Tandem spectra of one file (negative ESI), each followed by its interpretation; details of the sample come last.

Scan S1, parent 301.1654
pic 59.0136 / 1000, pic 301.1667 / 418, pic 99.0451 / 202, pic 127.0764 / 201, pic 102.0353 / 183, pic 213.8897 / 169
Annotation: The ion is C15H25O6-. Estimated probability 0.93. tR 952 s. CE 30.
Peak formulas, by exact mass: 59.0136 = C2H3O2- | 99.0451 = C5H7O2- | 127.0764 = C7H11O2- | 301.1667 = C15H25O6- (precursor)

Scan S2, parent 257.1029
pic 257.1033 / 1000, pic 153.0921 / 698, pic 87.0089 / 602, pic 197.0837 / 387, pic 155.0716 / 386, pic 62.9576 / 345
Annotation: The ion is C12H17O6-. Estimated probability 0.91. tR 952 s. CE 30.
Peak formulas, by exact mass: 87.0089 = C3H3O3- | 153.0921 = C9H13O2- | 155.0716 = C8H11O3- | 257.1033 = C12H17O6- (precursor)

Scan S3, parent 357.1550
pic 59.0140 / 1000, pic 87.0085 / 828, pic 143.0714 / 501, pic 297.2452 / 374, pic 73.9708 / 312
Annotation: The ion is C17H25O8-. Estimated probability 0.90. tR 951 s. CE 30.
Peak formulas, by exact mass: 59.0140 = C2H3O2- | 87.0085 = C3H3O3- | 143.0714 = C7H11O3-

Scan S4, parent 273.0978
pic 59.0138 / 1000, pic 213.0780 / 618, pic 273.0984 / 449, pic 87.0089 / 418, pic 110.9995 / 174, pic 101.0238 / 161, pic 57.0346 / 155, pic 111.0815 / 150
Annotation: The ion is C12H17O7-. Estimated probability 0.99. tR 952 s. CE 30.
Peak formulas, by exact mass: 57.0346 = C3H5O- | 59.0138 = C2H3O2- | 87.0089 = C3H3O3- | 101.0238 = C4H5O3- | 111.0815 = C7H11O- | 273.0984 = C12H17O7- (precursor)

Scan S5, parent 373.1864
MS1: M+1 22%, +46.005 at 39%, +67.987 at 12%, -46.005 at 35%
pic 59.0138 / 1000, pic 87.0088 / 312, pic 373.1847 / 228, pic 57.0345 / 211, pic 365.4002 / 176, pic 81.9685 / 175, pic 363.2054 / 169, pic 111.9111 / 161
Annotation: The ion is C18H29O8-. Estimated probability 0.98. tR 950 s. CE 30.
Peak formulas, by exact mass: 57.0345 = C3H5O- | 59.0138 = C2H3O2- | 87.0088 = C3H3O3- | 373.1847 = C18H29O8- (precursor)

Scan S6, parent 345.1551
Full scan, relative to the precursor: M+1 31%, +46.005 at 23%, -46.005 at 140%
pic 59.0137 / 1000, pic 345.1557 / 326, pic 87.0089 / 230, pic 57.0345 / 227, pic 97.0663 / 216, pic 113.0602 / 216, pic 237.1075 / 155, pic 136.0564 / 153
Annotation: The ion is C16H25O8-. Estimated probability 0.97. tR 950 s. CE 30.
Peak formulas, by exact mass: 57.0345 = C3H5O- | 59.0137 = C2H3O2- | 87.0089 = C3H3O3- | 97.0663 = C6H9O- | 113.0602 = C6H9O2- | 345.1557 = C16H25O8- (precursor)

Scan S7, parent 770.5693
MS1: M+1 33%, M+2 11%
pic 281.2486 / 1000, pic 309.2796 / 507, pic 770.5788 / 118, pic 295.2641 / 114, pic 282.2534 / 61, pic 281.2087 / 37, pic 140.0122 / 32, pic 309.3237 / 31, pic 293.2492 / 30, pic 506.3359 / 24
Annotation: PE 18:1_20:1, C43H82NO8P, [M-H]-; phosphatidylethanolamine by its class-specific fragments. tR 952 s. CE 30.
Peak formulas, by exact mass: 281.2486 = C18H33O2- | 295.2641 = C19H35O2- | 309.2796 = C20H37O2- | 770.5788 = C43H81NO8P- (precursor)

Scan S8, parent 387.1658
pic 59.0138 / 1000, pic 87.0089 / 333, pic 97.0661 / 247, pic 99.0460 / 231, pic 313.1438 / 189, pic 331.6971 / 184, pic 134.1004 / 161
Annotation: The ion is C18H27O9-. Estimated probability 0.98. tR 951 s. CE 30.
Peak formulas, by exact mass: 59.0138 = C2H3O2- | 87.0089 = C3H3O3- | 97.0661 = C6H9O- | 99.0460 = C5H7O2-

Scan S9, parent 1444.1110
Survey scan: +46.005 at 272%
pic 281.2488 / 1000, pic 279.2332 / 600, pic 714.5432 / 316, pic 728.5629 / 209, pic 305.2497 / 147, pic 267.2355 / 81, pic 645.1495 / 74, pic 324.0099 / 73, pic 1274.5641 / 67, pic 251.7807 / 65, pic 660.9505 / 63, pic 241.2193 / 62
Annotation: Unassigned. tR 951 s. CE 30.

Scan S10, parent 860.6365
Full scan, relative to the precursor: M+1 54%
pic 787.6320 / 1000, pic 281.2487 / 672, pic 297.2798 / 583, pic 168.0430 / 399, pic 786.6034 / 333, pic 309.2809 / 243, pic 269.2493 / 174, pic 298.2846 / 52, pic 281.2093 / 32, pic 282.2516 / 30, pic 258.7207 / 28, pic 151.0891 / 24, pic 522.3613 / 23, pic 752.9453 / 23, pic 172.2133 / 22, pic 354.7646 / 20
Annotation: [M+CH3COO]- of PC 18:1_19:0, C45H88NO8P (rule-based lipid annotation). tR 952 s. CE 30.
Peak formulas, by exact mass: 168.0430 = C4H11NO4P- | 269.2493 = C17H33O2- | 281.2487 = C18H33O2- | 297.2798 = C19H37O2- | 786.6034 = C44H85NO8P- (C3H6O2 lost)

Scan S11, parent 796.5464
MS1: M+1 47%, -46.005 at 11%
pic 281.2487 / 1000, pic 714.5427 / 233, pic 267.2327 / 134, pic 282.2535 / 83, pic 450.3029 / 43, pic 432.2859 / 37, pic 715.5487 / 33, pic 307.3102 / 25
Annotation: Not annotated. tR 952 s. CE 30.

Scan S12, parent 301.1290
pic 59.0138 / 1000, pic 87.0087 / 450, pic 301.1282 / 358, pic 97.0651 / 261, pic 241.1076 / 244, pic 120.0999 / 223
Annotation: The ion is C14H21O7-. Estimated probability 0.98. tR 950 s. CE 30.
Peak formulas, by exact mass: 59.0138 = C2H3O2- | 87.0087 = C3H3O3- | 97.0651 = C6H9O- | 241.1076 = C12H17O5- (C2H4O2 lost) | 301.1282 = C14H21O7- (precursor)

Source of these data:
Mass spectrometer: Thermo Orbitrap ID-X Tribrid
This injection: run type: pooled QC; method: negative mode lipidomics, C18; material: Worms; chromatography: Reversed phase; Thermo Accucore Vanquish C18+ UHPLC (100 x 2.1mm, 1.5um)
Data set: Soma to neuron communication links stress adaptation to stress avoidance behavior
